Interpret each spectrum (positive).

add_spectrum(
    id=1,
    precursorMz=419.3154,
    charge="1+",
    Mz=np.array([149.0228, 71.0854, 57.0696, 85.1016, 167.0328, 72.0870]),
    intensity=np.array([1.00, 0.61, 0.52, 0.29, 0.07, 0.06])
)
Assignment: The ion is best explained as C26H43O4+. RT = 606 s.
Peak formulas, by exact mass: 57.0696 = C4H9+; 71.0854 = C5H11+; 85.1016 = C6H13+; 149.0228 = C8H5O3+; 167.0328 = C8H7O4+

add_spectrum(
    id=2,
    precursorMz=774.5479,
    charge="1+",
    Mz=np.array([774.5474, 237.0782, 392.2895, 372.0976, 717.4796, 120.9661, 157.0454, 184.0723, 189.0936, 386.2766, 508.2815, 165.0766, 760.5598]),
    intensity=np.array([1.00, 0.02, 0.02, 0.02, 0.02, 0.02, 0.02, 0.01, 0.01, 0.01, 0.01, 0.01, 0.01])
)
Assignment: Level 4: C45H77NO7P+. RT = 574 s.
Peak formulas, by exact mass: 184.0723 = C5H15NO4P+; 237.0782 = C15H11NO2+•; 372.0976 = C19H19NO5P+; 508.2815 = C27H43NO6P+; 774.5474 = precursor

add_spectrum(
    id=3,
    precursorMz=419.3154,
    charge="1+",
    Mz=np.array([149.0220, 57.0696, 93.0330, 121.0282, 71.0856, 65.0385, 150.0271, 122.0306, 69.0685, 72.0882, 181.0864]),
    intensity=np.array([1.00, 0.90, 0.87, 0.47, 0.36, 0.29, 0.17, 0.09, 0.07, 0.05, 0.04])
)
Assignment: Diisononyl phthalate, C26H42O4, [M+H]+, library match (level 2). SMILES C(CCCCCOC(=O)c1ccccc1C(=O)OCCCCCCC(C)C)C(C)C Isomers are not excluded. RT = 602 s.
Peak formulas, by exact mass: 57.0696 = C4H9+; 65.0385 = C5H5+; 71.0856 = C5H11+; 93.0330 = C6H5O+; 121.0282 = C7H5O2+

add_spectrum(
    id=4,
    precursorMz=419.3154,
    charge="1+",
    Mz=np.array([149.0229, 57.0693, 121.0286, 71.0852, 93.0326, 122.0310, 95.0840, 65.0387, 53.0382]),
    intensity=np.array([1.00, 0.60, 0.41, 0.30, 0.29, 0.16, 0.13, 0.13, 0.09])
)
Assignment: C26H42O4, seen as [M+H]+. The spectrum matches Diisononyl phthalate, CC(C)CCCCCCOC(=O)c1ccccc1C(=O)OCCCCCCC(C)C (MSI level 2). Isomers are not excluded. RT = 609 s.
Peak formulas, by exact mass: 57.0693 = C4H9+; 65.0387 = C5H5+; 71.0852 = C5H11+; 93.0326 = C6H5O+; 121.0286 = C7H5O2+; 149.0229 = C8H5O3+

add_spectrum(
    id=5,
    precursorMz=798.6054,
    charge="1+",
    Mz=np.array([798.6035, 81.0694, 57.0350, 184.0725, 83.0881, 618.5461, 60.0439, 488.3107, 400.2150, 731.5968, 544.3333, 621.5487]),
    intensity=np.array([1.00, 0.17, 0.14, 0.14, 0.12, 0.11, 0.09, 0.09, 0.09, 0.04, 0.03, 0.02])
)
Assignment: Precursor ion composition C45H85NO8P+; no structure assigned. RT = 650 s.
Peak formulas, by exact mass: 60.0439 = C2H6NO+; 81.0694 = C6H9+; 184.0725 = C5H15NO4P+; 400.2150 = C24H33O3P+•; 488.3107 = C25H47NO6P+; 618.5461 = C39H72NO4+; 731.5968 = C42H84O7P+ (C3HNO lost); 798.6035 = precursor

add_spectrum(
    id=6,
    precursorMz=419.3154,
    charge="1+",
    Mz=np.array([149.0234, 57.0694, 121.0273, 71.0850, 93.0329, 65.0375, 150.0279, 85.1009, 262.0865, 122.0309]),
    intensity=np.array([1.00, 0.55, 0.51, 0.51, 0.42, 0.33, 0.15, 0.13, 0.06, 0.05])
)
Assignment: C26H42O4, seen as [M+H]+. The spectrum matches Diisononyl phthalate, CC(C)CCCCCCOC(=O)c1ccccc1C(=O)OCCCCCCC(C)C (MSI level 2). Regioisomers cannot be ruled out by MS2. RT = 599 s.
Peak formulas, by exact mass: 57.0694 = C4H9+; 71.0850 = C5H11+; 93.0329 = C6H5O+; 149.0234 = C8H5O3+

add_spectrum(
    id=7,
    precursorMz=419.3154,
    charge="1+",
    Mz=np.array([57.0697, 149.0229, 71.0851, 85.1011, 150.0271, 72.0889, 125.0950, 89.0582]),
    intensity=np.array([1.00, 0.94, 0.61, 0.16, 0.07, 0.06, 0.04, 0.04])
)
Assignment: [M+H]+ of Diisononyl phthalate (C26H42O4); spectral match. CC(C)CCCCCCOC(=O)c1ccccc1C(=O)OCCCCCCC(C)C Could also be Maxacalcitol (C=C1C(=CC=C2CCCC3(C)C2CCC3C(C)OCCC(C)(C)O)CC(O)CC1O). RT = 561 s.
Peak formulas, by exact mass: 57.0697 = C4H9+; 71.0851 = C5H11+; 85.1011 = C6H13+; 149.0229 = C8H5O3+

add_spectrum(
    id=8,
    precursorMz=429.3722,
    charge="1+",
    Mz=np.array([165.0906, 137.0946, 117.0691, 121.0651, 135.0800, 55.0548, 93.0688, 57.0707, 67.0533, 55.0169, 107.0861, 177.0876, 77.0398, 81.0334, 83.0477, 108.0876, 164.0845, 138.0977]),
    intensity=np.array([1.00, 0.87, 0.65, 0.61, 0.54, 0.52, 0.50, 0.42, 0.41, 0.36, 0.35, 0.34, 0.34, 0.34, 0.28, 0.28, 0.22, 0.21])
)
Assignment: Composition C29H49O2+; not identified further. RT = 660 s.
Peak formulas, by exact mass: 55.0169 = C3H3O+; 55.0548 = C4H7+; 57.0707 = C4H9+; 67.0533 = C5H7+; 81.0334 = C5H5O+; 107.0861 = C8H11+; 117.0691 = C9H9+; 121.0651 = C8H9O+; 135.0800 = C9H11O+; 165.0906 = C10H13O2+

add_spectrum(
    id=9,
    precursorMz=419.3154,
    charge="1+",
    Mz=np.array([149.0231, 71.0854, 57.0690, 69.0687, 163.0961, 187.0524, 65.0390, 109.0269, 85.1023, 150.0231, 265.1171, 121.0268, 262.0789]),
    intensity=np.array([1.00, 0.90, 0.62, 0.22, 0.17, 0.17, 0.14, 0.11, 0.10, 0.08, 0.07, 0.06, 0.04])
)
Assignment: [M+H]+ of C26H42O4. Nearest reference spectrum Diisononyl phthalate, CC(C)CCCCCCOC(=O)c1ccccc1C(=O)OCCCCCCC(C)C; the fit is partial, so an isomer is as likely. Ambiguous: Maxacalcitol (C=C1C(=CC=C2CCCC3(C)C2CCC3C(C)OCCC(C)(C)O)CC(O)CC1O) fits too. RT = 621 s.
Peak formulas, by exact mass: 57.0690 = C4H9+; 65.0390 = C5H5+; 71.0854 = C5H11+; 149.0231 = C8H5O3+

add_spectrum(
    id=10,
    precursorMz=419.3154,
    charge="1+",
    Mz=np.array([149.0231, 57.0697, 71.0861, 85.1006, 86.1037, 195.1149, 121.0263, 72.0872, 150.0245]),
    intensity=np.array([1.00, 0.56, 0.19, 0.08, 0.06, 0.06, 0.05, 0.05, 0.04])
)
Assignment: Neutral formula C26H42O4 ([M+H]+); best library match Diisononyl phthalate, SMILES CC(C)CCCCCCOC(=O)c1ccccc1C(=O)OCCCCCCC(C)C. A positional isomer or stereoisomer could give the same spectrum. RT = 605 s.
Peak formulas, by exact mass: 57.0697 = C4H9+; 71.0861 = C5H11+; 85.1006 = C6H13+; 149.0231 = C8H5O3+

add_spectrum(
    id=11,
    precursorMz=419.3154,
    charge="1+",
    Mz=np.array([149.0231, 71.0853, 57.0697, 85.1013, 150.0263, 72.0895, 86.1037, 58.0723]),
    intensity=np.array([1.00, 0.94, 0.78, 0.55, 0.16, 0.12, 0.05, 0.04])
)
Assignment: [M+H]+ of Diisononyl phthalate (C26H42O4); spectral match. CC(C)CCCCCCOC(=O)c1ccccc1C(=O)OCCCCCCC(C)C Alternative with the same formula: Maxacalcitol (C=C1C(=CC=C2CCCC3(C)C2CCC3C(C)OCCC(C)(C)O)CC(O)CC1O). RT = 596 s.
Peak formulas, by exact mass: 57.0697 = C4H9+; 71.0853 = C5H11+; 85.1013 = C6H13+; 149.0231 = C8H5O3+

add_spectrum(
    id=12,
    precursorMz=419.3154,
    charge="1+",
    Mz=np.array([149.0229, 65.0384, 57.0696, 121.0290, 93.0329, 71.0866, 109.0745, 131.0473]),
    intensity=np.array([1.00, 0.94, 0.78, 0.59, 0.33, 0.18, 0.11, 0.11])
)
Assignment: Neutral formula C26H42O4 ([M+H]+); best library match Diisononyl phthalate, SMILES CC(C)CCCCCCOC(=O)c1ccccc1C(=O)OCCCCCCC(C)C. Stereochemistry is not determined. RT = 608 s.
Peak formulas, by exact mass: 57.0696 = C4H9+; 65.0384 = C5H5+; 93.0329 = C6H5O+; 121.0290 = C7H5O2+; 149.0229 = C8H5O3+

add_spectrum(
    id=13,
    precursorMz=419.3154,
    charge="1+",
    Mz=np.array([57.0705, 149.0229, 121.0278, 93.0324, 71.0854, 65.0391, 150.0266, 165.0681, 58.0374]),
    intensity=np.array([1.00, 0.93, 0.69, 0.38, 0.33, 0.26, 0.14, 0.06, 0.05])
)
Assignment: [M+H]+ of Diisononyl phthalate (C26H42O4); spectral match. CC(C)CCCCCCOC(=O)c1ccccc1C(=O)OCCCCCCC(C)C No standard was run, so an isomer is possible. RT = 606 s.
Peak formulas, by exact mass: 57.0705 = C4H9+; 65.0391 = C5H5+; 71.0854 = C5H11+; 121.0278 = C7H5O2+; 149.0229 = C8H5O3+

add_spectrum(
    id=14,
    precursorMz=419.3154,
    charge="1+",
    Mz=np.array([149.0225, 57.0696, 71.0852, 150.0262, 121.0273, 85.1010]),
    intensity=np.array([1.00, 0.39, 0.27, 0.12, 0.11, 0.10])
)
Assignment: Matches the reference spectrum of Diisononyl phthalate. Formula C26H42O4, ion [M+H]+, structure CC(C)CCCCCCOC(=O)c1ccccc1C(=O)OCCCCCCC(C)C. Regioisomers cannot be ruled out by MS2. RT = 592 s.
Peak formulas, by exact mass: 57.0696 = C4H9+; 71.0852 = C5H11+; 85.1010 = C6H13+; 149.0225 = C8H5O3+

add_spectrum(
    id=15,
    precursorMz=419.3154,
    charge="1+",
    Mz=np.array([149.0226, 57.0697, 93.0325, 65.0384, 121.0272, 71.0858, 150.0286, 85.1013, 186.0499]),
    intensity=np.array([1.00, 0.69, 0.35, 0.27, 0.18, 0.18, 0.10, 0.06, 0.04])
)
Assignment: C26H42O4, seen as [M+H]+. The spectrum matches Diisononyl phthalate, CC(C)CCCCCCOC(=O)c1ccccc1C(=O)OCCCCCCC(C)C (MSI level 2). No standard was run, so an isomer is possible. RT = 563 s.
Peak formulas, by exact mass: 57.0697 = C4H9+; 65.0384 = C5H5+; 71.0858 = C5H11+; 93.0325 = C6H5O+; 149.0226 = C8H5O3+

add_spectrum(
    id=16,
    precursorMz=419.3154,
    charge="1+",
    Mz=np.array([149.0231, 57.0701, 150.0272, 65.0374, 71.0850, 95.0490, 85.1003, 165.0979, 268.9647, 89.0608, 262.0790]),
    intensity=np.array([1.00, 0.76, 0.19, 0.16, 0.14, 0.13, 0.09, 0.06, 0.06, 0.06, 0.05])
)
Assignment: Formula C26H42O4, ion [M+H]+. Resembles Diisononyl phthalate (C(CCCC(C)C)CCOC(=O)c1ccccc1C(=O)OCCCCCCC(C)C) but not peak for peak; possibly an isomer. RT = 622 s.
Peak formulas, by exact mass: 57.0701 = C4H9+; 71.0850 = C5H11+; 85.1003 = C6H13+; 149.0231 = C8H5O3+

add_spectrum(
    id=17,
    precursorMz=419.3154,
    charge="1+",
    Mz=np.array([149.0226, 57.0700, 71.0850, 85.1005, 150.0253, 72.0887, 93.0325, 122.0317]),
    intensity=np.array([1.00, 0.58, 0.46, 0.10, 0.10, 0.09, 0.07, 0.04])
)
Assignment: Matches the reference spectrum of Diisononyl phthalate. Formula C26H42O4, ion [M+H]+, structure CC(C)CCCCCCOC(=O)c1ccccc1C(=O)OCCCCCCC(C)C. Stereochemistry is not determined. RT = 596 s.
Peak formulas, by exact mass: 57.0700 = C4H9+; 71.0850 = C5H11+; 85.1005 = C6H13+; 93.0325 = C6H5O+; 149.0226 = C8H5O3+

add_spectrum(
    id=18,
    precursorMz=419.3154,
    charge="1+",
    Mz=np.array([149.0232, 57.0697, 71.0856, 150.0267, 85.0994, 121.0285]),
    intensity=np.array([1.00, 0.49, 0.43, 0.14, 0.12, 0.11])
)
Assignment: Putatively Diisononyl phthalate (C26H42O4, [M+H]+): CC(C)CCCCCCOC(=O)c1ccccc1C(=O)OCCCCCCC(C)C Regioisomers cannot be ruled out by MS2. RT = 599 s.
Peak formulas, by exact mass: 57.0697 = C4H9+; 71.0856 = C5H11+; 121.0285 = C7H5O2+; 149.0232 = C8H5O3+

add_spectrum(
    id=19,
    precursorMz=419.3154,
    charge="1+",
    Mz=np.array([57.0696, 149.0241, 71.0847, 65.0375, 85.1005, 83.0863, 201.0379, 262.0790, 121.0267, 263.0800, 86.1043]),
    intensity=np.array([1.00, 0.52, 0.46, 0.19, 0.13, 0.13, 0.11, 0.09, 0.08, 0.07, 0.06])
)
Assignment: Level 2: Diisononyl phthalate | C26H42O4 | [M+H]+ | CC(C)CCCCCCOC(=O)c1ccccc1C(=O)OCCCCCCC(C)C Stereochemistry is not determined. RT = 623 s.
Peak formulas, by exact mass: 57.0696 = C4H9+; 71.0847 = C5H11+; 85.1005 = C6H13+; 149.0241 = C8H5O3+

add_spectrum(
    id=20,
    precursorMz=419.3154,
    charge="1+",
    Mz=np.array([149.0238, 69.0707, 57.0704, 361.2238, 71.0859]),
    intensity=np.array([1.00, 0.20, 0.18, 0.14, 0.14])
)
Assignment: Composition C26H43O4+; not identified further. RT = 683 s.
Peak formulas, by exact mass: 57.0704 = C4H9+; 69.0707 = C5H9+; 71.0859 = C5H11+; 149.0238 = C8H5O3+
Possible structures for C26H42O4 [M+H]+ (probability): Diisononyl phthalate, CC(C)CCCCCCOC(=O)c1ccccc1C(=O)OCCCCCCC(C)C, p=26%; Dinonyl phthalate, CCCCCCCCCOC(=O)c1ccccc1C(=O)OCCCCCCCCC, p=5%; Octyl decyl phthalate, CCCCCCCCCCOC(=O)c1ccccc1C(=O)OCCCCCCCC, p=3%; none of these, p=66%

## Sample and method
Organism: Tunicata
MS platform: 6545 Q-TOF LC/MS
Preparation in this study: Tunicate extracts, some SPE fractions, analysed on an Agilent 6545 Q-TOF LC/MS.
Method: Agilent 6545 Q-TOF LC/MS
Material: tunicate
Data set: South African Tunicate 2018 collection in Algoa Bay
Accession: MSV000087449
